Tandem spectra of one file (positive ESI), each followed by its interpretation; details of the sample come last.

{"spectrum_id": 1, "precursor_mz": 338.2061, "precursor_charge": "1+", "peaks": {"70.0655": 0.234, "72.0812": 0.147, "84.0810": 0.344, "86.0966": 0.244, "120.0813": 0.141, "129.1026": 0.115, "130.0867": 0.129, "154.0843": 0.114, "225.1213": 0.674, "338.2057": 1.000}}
C15H29N3NaO4+; most likely C15H29N3O4 as [M+Na]+. No structure assigned. (p = 0.94). tR 2.5 min.
Peak formulas, by exact mass: 338.2057: precursor | 225.1213: C9H18N2NaO3+ | 154.0843: C6H13NNaO2+ | 130.0867: C6H12NO2+ | 129.1026: C6H13N2O+ | 120.0813: C8H10N+ | 86.0966: C5H12N+ | 84.0810: C5H10N+ | 72.0812: C4H10N+ | 70.0655: C4H8N+

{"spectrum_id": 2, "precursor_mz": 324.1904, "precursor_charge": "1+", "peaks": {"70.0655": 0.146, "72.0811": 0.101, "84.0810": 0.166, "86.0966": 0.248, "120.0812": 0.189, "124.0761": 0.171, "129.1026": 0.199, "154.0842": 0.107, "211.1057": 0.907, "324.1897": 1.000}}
C14H27N3NaO4+; most likely C14H27N3O4 as [M+Na]+. No structure assigned. (p = 0.91). tR 2.4 min.
Peak formulas, by exact mass: 324.1897: precursor | 211.1057: C8H16N2NaO3+ | 154.0842: C6H13NNaO2+ | 129.1026: C6H13N2O+ | 124.0761: C7H10NO+ | 120.0812: C8H10N+ | 86.0966: C5H12N+ | 84.0810: C5H10N+ | 72.0811: C4H10N+ | 70.0655: C4H8N+

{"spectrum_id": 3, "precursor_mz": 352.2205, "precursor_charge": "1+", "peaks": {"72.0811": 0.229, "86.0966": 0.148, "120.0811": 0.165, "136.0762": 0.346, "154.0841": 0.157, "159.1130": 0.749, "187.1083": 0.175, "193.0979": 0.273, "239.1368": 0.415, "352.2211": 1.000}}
C16H31N3NaO4+; most likely C16H31N3O4 as [M+Na]+. No structure assigned. (p = 0.94). tR 2.4 min.
Peak formulas, by exact mass: 352.2211: precursor | 239.1368: C10H20N2NaO3+ | 193.0979: C10H13N2O2+ | 187.1083: C8H15N2O3+ | 159.1130: C7H15N2O2+ | 154.0841: C6H13NNaO2+ | 136.0762: C8H10NO+ | 120.0811: C8H10N+ | 86.0966: C5H12N+ | 72.0811: C4H10N+

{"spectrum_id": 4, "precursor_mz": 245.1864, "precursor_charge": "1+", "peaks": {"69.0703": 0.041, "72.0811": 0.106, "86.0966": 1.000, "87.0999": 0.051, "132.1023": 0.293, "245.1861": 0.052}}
[M+H]+, C12H24N2O3, CCC(C)C(NC(=O)C(N)CC(C)C)C(=O)O, H-Leu-Ile-OH [level 2] Isomers are not excluded. (Organic acids and derivatives > Carboxylic acids and derivatives). tR 2.5 min.
Peak formulas, by exact mass: 245.1861: precursor | 132.1023: C6H14NO2+ | 86.0966: C5H12N+ | 72.0811: C4H10N+ | 69.0703: C5H9+

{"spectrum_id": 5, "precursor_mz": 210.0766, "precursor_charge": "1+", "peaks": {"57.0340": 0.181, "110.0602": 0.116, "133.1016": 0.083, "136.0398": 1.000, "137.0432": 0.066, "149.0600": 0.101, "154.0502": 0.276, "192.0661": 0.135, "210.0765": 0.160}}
C10H12NO4+; most likely C10H11NO4 as [M+H]+. No structure assigned. Class: Benzene and substituted derivatives. (p = 0.98). tR 2.4 min.
Structure candidates for C10H11NO4 [M+H]+, most likely first: 4-hydroxy-3-(propanoylamino)benzoic acid, CCC(=O)Nc1cc(C(=O)O)ccc1O (0.24) | 2-hydroxy-5-(propanoylamino)benzoic acid, CCC(=O)Nc1ccc(O)c(C(=O)O)c1 (0.03) | not listed (0.73)
Peak formulas, by exact mass: 210.0765: precursor | 192.0661: C10H10NO3+ | 154.0502: C7H8NO3+ | 149.0600: C9H9O2+ | 136.0398: C7H6NO2+ | 110.0602: C6H8NO+ | 57.0340: C3H5O+

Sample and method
Organism: Homo sapiens
MS platform: Q Exactive
Preparation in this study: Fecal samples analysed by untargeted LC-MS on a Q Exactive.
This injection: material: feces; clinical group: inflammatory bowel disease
Data set: IBD Stool Samples Metabolomics
Accession: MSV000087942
